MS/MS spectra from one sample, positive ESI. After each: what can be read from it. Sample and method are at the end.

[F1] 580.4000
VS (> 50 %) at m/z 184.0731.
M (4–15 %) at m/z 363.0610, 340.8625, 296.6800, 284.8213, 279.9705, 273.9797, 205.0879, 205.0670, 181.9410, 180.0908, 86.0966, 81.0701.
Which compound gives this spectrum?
The ion is C29H59NO8P+. Class: Glycerophospholipids. RT 6.8 min.
Annotated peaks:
- m/z 81.0701 C6H9+
- m/z 86.0966 C5H12N+
- m/z 184.0731 C5H15NO4P+

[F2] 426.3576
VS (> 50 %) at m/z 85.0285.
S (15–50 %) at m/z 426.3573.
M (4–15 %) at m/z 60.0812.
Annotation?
The ion is C25H48NO4+. Class: Fatty Acyls. RT 6.8 min.
Annotated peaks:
- m/z 60.0812 C3H10N+
- m/z 85.0285 C4H5O2+
- m/z 426.3573 precursor

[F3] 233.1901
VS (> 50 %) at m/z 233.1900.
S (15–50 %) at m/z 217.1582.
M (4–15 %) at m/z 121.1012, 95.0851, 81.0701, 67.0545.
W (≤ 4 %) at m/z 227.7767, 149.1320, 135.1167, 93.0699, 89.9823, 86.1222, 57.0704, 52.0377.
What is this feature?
The ion is C16H25O+. RT 6.9 min.
Annotated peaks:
- m/z 57.0704 C4H9+
- m/z 67.0545 C5H7+
- m/z 81.0701 C6H9+
- m/z 93.0699 C7H9+
- m/z 95.0851 C7H11+
- m/z 121.1012 C9H13+
- m/z 135.1167 C10H15+ loss of C6H10O
- m/z 149.1320 C11H17+ loss of C5H8O
- m/z 217.1582 C15H21O+ loss of CH4
- m/z 233.1900 precursor

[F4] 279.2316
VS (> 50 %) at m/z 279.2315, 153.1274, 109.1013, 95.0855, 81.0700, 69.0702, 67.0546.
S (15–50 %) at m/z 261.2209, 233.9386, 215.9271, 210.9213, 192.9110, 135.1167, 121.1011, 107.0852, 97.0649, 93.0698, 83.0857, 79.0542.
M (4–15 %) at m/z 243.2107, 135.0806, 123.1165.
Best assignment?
The ion is C18H31O2+. RT 6.9 min.
Annotated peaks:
- m/z 67.0546 C5H7+
- m/z 69.0702 C5H9+
- m/z 79.0542 C6H7+
- m/z 81.0700 C6H9+
- m/z 83.0857 C6H11+
- m/z 93.0698 C7H9+
- m/z 95.0855 C7H11+
- m/z 97.0649 C6H9O+
- m/z 107.0852 C8H11+
- m/z 109.1013 C8H13+
- m/z 121.1011 C9H13+
- m/z 123.1165 C9H15+
- m/z 135.0806 C9H11O+
- m/z 135.1167 C10H15+
- m/z 153.1274 C10H17O+
- m/z 243.2107 C18H27+ loss of 2 H2O
- m/z 261.2209 C18H29O+ loss of H2O
- m/z 279.2315 precursor

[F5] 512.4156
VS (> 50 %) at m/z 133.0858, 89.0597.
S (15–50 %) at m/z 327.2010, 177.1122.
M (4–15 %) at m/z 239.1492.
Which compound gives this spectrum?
C26H58NO8+; most likely C26H54O8 as [M+NH4]+. No structure assigned. Class: Organooxygen compounds. RT 7.0 min.
Ranked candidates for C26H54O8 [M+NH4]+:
- Dodecylheptaglycol, CCCCCCCCCCCCOCCOCCOCCOCCOCCOCCOCCO, p=30%
- CCCCCCCCCCC(C)OCCOCCOCCOCCOCCOCCOCCO (in silico), p=5%
- not listed, p=65%
Annotated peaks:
- m/z 89.0597 C4H9O2+
- m/z 133.0858 C6H13O3+
- m/z 177.1122 C8H17O4+
- m/z 239.1492 C10H23O6+
- m/z 327.2010 C14H31O8+

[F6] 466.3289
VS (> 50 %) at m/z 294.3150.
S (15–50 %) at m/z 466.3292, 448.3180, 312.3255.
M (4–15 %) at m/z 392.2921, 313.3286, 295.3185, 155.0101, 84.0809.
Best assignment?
C23H49NO6P+; most likely C23H48NO6P as [M+H]+. No structure assigned. RT 7.0 min.
Ranked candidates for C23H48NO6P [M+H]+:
- CCCCCCCCC=CCCCCCCCCNCCOP(=O)(O)OCC(O)CO (in silico), p=9%
- not listed, p=91%
Annotated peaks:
- m/z 84.0809 C5H10N+
- m/z 155.0101 C3H8O5P+
- m/z 294.3150 C20H40N+
- m/z 312.3255 C20H42NO+
- m/z 392.2921 C20H43NO4P+ loss of C3H6O2
- m/z 448.3180 C23H47NO5P+ loss of H2O
- m/z 466.3292 precursor

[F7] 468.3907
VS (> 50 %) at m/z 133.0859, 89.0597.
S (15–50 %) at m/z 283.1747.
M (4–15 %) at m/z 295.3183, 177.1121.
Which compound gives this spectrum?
C24H54NO7+; most likely C24H50O7 as [M+NH4]+. No structure assigned. Class: Organooxygen compounds. RT 7.0 min.
Ranked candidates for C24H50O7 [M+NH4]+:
- Hexaethylene glycol monododecyl ether, CCCCCCCCCCCCOCCOCCOCCOCCOCCOCCO, p=15%
- CCCCCCCCCCC(C)OCCOCCOCCOCCOCCOCCO (in silico), p=5%
- CCCCCCCC(CCCC)OCCOCCOCCOCCOCCOCCO, p=4%
- not listed, p=76%
Annotated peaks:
- m/z 283.1747 C12H27O7+

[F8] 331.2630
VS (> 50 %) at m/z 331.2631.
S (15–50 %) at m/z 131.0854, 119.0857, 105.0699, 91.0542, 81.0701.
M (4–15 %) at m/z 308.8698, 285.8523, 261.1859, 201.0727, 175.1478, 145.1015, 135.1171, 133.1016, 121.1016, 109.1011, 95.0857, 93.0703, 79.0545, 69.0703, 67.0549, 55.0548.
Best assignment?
The ion is C22H35O2+. RT 7.0 min.
Annotated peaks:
- m/z 55.0548 C4H7+
- m/z 67.0549 C5H7+
- m/z 69.0703 C5H9+
- m/z 79.0545 C6H7+
- m/z 81.0701 C6H9+
- m/z 91.0542 C7H7+
- m/z 93.0703 C7H9+
- m/z 95.0857 C7H11+
- m/z 105.0699 C8H9+
- m/z 109.1011 C8H13+
- m/z 119.0857 C9H11+
- m/z 121.1016 C9H13+
- m/z 131.0854 C10H11+
- m/z 133.1016 C10H13+
- m/z 135.1171 C10H15+
- m/z 145.1015 C11H13+
- m/z 175.1478 C13H19+
- m/z 261.1859 C17H25O2+ loss of C5H10
- m/z 331.2631 precursor

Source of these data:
Species: Mus musculus
Instrument: Q Exactive
Sex: female
Material: uterine cervix
Extract: methanol-water (1:1)
Method: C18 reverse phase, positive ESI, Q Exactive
Dataset: ABX 3D Mouse Plates 17-21
